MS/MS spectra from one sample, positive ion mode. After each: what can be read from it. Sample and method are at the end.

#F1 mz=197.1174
81.0701|24 = C6H9+;91.0543|35 = C7H7+;93.0699|15 = C7H9+;95.0857|15 = C7H11+;105.0700|29 = C8H9+;107.0856|34 = C8H11+;109.1013|48 = C8H13+;119.0856|15 = C9H11+;123.0805|16 = C8H11O+;123.1170|15 = C9H15+;133.1013|100 = C10H13+;135.1170|20 = C10H15+;137.0963|36 = C9H13O+;151.1120|51 = C10H15O+;153.1387|32;161.0962|31 = C11H13O+;179.1069|67 = C11H15O2+;197.1173|67 = C11H17O3+ (precursor)
-> The ion is C11H17O3+. tR 5.8 min.
Candidates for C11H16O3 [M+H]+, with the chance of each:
Loliolide, CC1(C)CC(O)CC2(C)OC(=O)C=C12 0.26
1-oxacyclododec-9-ene-2,12-dione, O=C1CC=CCCCCCCC(=O)O1 0.04
other 0.70

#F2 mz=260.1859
81.0702|25 = C6H9+;93.0698|16 = C7H9+;95.0858|30 = C7H11+;97.0650|18 = C6H9O+;109.0649|24 = C7H9O+;121.1014|21 = C9H13+;123.0805|21 = C8H11O+;125.0601|23 = C7H9O2+;133.1014|22 = C10H13+;143.0705|100 = C7H11O3+;161.0811|51 = C7H13O4+;161.1328|73 = C12H17+;165.0911|20 = C10H13O2+;165.1274|18 = C11H17O+;189.1272|17 = C13H17O+;207.1012|17;207.1386|49 = C13H19O2+;225.1486|60 = C13H21O3+
-> The ion is C13H26NO4+. tR 5.9 min.

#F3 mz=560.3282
87.0442|6 = C4H7O2+;89.0599|10 = C4H9O2+;99.0440|5 = C5H7O2+;103.0391|28 = C4H7O3+;133.0862|8 = C6H13O3+;141.0912|100 = C8H13O2+
-> Likely formula C24H46O13 ([M+NH4]+, ion C24H50NO13+). tR 5.9 min.

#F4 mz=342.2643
80.9483|3;81.0702|7 = C6H9+;84.0810|5 = C5H10N+;95.0857|3 = C7H11+;123.1170|19 = C9H15+;140.1434|13 = C9H18N+;143.0361|1;203.1280|2 = C10H19O4+;247.0987|2;250.8789|2;307.1217|2;307.1561|2;333.1147|2;342.2649|100 = C19H36NO4+ (precursor)
-> The ion is C19H36NO4+. tR 5.9 min.

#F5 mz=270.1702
79.0544|9 = C6H7+;82.0655|6;91.0543|15 = C7H7+;93.0701|8 = C7H9+;105.0700|30 = C8H9+;107.0856|17 = C8H11+;131.0856|15 = C10H11+;133.1013|100 = C10H13+;145.1014|9 = C11H13+;147.1170|8 = C11H15+;149.1325|6 = C11H17+;173.1328|27 = C13H17+;191.1432|5 = C13H19O+;208.1699|24 = C13H22NO+;210.1854|5;235.1332|8 = C14H19O3+;252.1587|18;253.1445|7 = C14H21O4+
-> The ion is C14H24NO4+. tR 5.9 min.

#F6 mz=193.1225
93.0698|6 = C7H9+;95.0854|7 = C7H11+;105.0698|7 = C8H9+;107.0856|35 = C8H11+;107.9598|8;109.0648|5 = C7H9O+;119.0855|9 = C9H11+;123.0805|4 = C8H11O+;133.1013|34 = C10H13+;135.0805|25 = C9H11O+;137.0593|6 = C8H9O2+;147.1167|17 = C11H15+;149.0960|11 = C10H13O+;151.1120|16 = C10H15O+;151.9498|4;157.1017|10 = C12H13+;175.1118|58 = C12H15O+;193.1223|100 = C12H17O2+ (precursor)
-> The ion is C12H17O2+. tR 6.0 min.

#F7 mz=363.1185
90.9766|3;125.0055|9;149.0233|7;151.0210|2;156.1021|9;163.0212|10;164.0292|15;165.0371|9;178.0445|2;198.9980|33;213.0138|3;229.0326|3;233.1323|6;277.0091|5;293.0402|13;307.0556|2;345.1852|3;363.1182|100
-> Unknown. tR 6.0 min.

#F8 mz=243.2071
81.0702|5 = C6H9+;95.0857|4 = C7H11+;163.1484|9 = C12H19+;180.1750|20 = C12H22N+;208.1700|10 = C13H22NO+;226.1805|100 = C13H24NO2+;243.2076|9 = C13H27N2O2+ (precursor)
-> Likely formula C13H26N2O2 ([M+H]+, ion C13H27N2O2+). tR 6.0 min.
Candidates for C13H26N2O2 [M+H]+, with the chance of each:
tridecanediamide, NC(=O)CCCCCCCCCCCC(N)=O 0.39
other 0.61

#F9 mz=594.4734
81.0701|4 = C6H9+;95.0855|6 = C7H11+;107.0857|5 = C8H11+;109.1014|5 = C8H13+;121.1012|6 = C9H13+;123.1170|4 = C9H15+;135.1169|6 = C10H15+;147.1170|4 = C11H15+;149.1326|4 = C11H17+;159.1173|4 = C12H15+;161.1329|4 = C12H17+;173.1329|4 = C13H17+;175.1482|5 = C13H19+;189.1641|4 = C14H21+;540.4406|8 = C35H58NO3+;558.4531|11 = C35H60NO4+;576.4632|28 = C35H62NO5+;594.4738|100 = C35H64NO6+ (precursor)
-> Likely formula C35H63NO6 ([M+H]+, ion C35H64NO6+). tR 6.1 min.

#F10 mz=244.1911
81.0701|38 = C6H9+;91.0544|15 = C7H7+;93.0701|15 = C7H9+;95.0857|28 = C7H11+;97.0650|15 = C6H9O+;107.0857|25 = C8H11+;111.0806|14 = C7H11O+;121.1013|23 = C9H13+;131.0856|18 = C10H11+;133.1013|70 = C10H13+;149.1328|26 = C11H17+;163.1484|25 = C12H19+;167.1434|16 = C11H19O+;173.1327|48 = C13H17+;191.1433|28 = C13H19O+;209.1539|100 = C13H21O2+;227.1642|19 = C13H23O3+;244.1903|17 = C13H26NO3+ (precursor)
-> Likely formula C13H22O3 ([M+NH4]+, ion C13H26NO3+). tR 6.1 min.
Candidates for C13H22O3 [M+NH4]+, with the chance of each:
tridecane-2,7,12-trione, CC(=O)CCCCC(=O)CCCCC(C)=O 0.28
other 0.72

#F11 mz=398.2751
103.0391|7 = C4H7O3+;103.0755|8 = C5H11O2+;115.0755|13 = C6H11O2+;117.0911|22 = C6H13O2+;131.0704|100 = C6H11O3+;155.1069|45 = C9H15O2+;175.1333|9 = C9H19O3+;381.2491|5 = C18H37O8+
-> Likely formula C18H36O8 ([M+NH4]+, ion C18H40NO8+). tR 6.1 min.
Candidates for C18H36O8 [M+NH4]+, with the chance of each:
CC(O)COC(C)COC(C)COC(C)COC(C)COC(C)C(=O)O (in silico) 0.14
CC(O)COC(C)COC(C)COC(C)C(=O)OC(C)COC(C)CO 0.05
other 0.81

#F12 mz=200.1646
81.0702|100 = C6H9+;83.0858|4 = C6H11+;85.0650|33 = C5H9O+;91.0545|7 = C7H7+;95.0857|74 = C7H11+;97.0651|7 = C6H9O+;99.0805|6 = C6H11O+;105.0701|10 = C8H9+;107.0857|5 = C8H11+;119.0858|9 = C9H11+;121.1015|8 = C9H13+;123.1168|9 = C9H15+;128.9512|6;137.1326|45 = C10H17+;147.1170|44 = C11H15+;165.1277|31 = C11H17O+;183.1383|20 = C11H19O2+;200.1647|10 = C11H22NO2+ (precursor)
-> The ion is C11H22NO2+. tR 6.1 min.

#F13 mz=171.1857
86.0966|5 = C5H12N+;100.1122|100 = C6H14N+;113.1074|9 = C6H13N2+;142.1467|36;171.1858|12 = C10H23N2+ (precursor)
-> Likely formula C10H22N2 ([M+H]+, ion C10H23N2+). tR 6.2 min.
Candidates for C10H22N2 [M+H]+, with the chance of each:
N,N,N',N'-tetraethylethene-1,2-diamine, CCN(C=CN(CC)CC)CC 0.17
other 0.83

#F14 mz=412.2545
87.0442|10 = C4H7O2+;89.0599|20 = C4H9O2+;97.1014|5 = C7H13+;99.0442|9 = C5H7O2+;103.0391|46 = C4H7O3+;117.0912|8 = C6H13O2+;121.0862|11 = C5H13O3+;125.0964|7 = C8H13O+;131.0705|13 = C6H11O3+;133.0861|22 = C6H13O3+;147.0658|7 = C6H11O4+;169.1225|100 = C10H17O2+;207.1228|20 = C9H19O5+;235.1180|12 = C10H19O6+;253.1286|26 = C10H21O7+
-> Likely formula C18H34O9 ([M+NH4]+, ion C18H38NO9+). tR 6.2 min.

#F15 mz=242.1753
81.0711|17;95.0857|26 = C7H11+;105.0701|14 = C8H9+;119.0857|21 = C9H11+;121.1014|10 = C9H13+;123.0805|15 = C8H11O+;133.1014|18 = C10H13+;135.1169|11 = C10H15+;137.1327|14 = C10H17+;147.1170|11 = C11H15+;161.1328|100 = C12H17+;171.1171|23 = C13H15+;179.1433|63 = C12H19O+;189.1275|41 = C13H17O+;207.1382|35 = C13H19O2+;224.1647|8 = C13H22NO2+;225.1487|35 = C13H21O3+;242.1733|30 = C13H24NO3+ (precursor)
-> The ion is C13H24NO3+. tR 6.2 min.

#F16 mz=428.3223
80.9481|6;99.0804|4 = C6H11O+;103.0754|22 = C5H11O2+;115.0756|11 = C6H11O2+;117.0911|100 = C6H13O2+;131.0705|5 = C6H11O3+;161.1172|8 = C8H17O3+;175.1333|37 = C9H19O3+;219.1600|5 = C11H23O4+;233.1758|12 = C12H25O4+;237.1708|8 = C11H25O5+;411.2950|20 = C20H43O8+
-> Likely formula C20H42O8 ([M+NH4]+, ion C20H46NO8+). Likely class: Glycerolipids. tR 6.3 min.

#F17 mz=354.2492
80.9481|5;87.0443|21 = C4H7O2+;89.0599|57 = C4H9O2+;99.0441|6 = C5H7O2+;101.0599|98 = C5H9O2+;125.0961|5 = C8H13O+;133.0861|24 = C6H13O3+;169.1225|100 = C10H17O2+;177.1125|33 = C8H17O4+;195.1225|10 = C8H19O5+;319.2136|9
-> Likely formula C16H32O7 ([M+NH4]+, ion C16H36NO7+). tR 6.3 min.

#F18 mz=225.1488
81.0701|47 = C6H9+;91.0544|22 = C7H7+;95.0857|52 = C7H11+;105.0701|29 = C8H9+;119.0859|46 = C9H11+;121.1016|31 = C9H13+;123.0805|33 = C8H11O+;133.1015|32 = C10H13+;147.1172|43 = C11H15+;161.1327|78 = C12H17+;165.1278|22 = C11H17O+;171.1174|27 = C13H15+;179.1069|19 = C11H15O2+;179.1429|34 = C12H19O+;189.1278|32 = C13H17O+;193.1227|26 = C12H17O2+;207.1383|100 = C13H19O2+;225.1476|95 = C13H21O3+ (precursor)
-> The ion is C13H21O3+. May be an in-source fragment of F15. tR 6.3 min.

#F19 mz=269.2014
211.1232|12 = C14H15N2+;226.1468|100 = C15H18N2+•;269.2015|15 = C18H25N2+ (precursor)
-> Likely formula C18H24N2 ([M+H]+, ion C18H25N2+). tR 6.3 min.
Candidates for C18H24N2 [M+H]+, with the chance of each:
4-N-phenyl-1-N,4-N-di(propan-2-yl)benzene-1,4-diamine, CC(C)Nc1ccc(N(c2ccccc2)C(C)C)cc1 0.22
N-propan-2-yl-4-[4-(propan-2-ylamino)phenyl]aniline, CC(C)Nc1ccc(-c2ccc(NC(C)C)cc2)cc1 0.03
other 0.75

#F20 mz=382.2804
97.0649|21 = C6H9O+;115.0755|100 = C6H11O2+;117.0911|18 = C6H13O2+;131.0704|5 = C6H11O3+;173.1175|4 = C9H17O3+;175.1332|5 = C9H19O3+
-> Likely formula C18H36O7 ([M+NH4]+, ion C18H40NO7+). tR 6.3 min.
Candidates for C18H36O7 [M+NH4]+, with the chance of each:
CC(O)COC(C)COC(C)COC(C)COC(C)COCC1CO1 (in silico) 0.07
CC(O)COC(C)COCC(C)OCC(C)OCC1COC(C)(C)O1 0.04
CC(=O)COCC(C)OCC(C)OCC(C)OCC(C)OCC(C)O (in silico) 0.03
other 0.86

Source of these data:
Source given for the study: Ocean Environmental Samples
MS platform: Q Exactive
Method: Q Exactive
Dataset: 220420 EcoHABMBARI0421 EnvMetabOrbi
Tags: Ocean
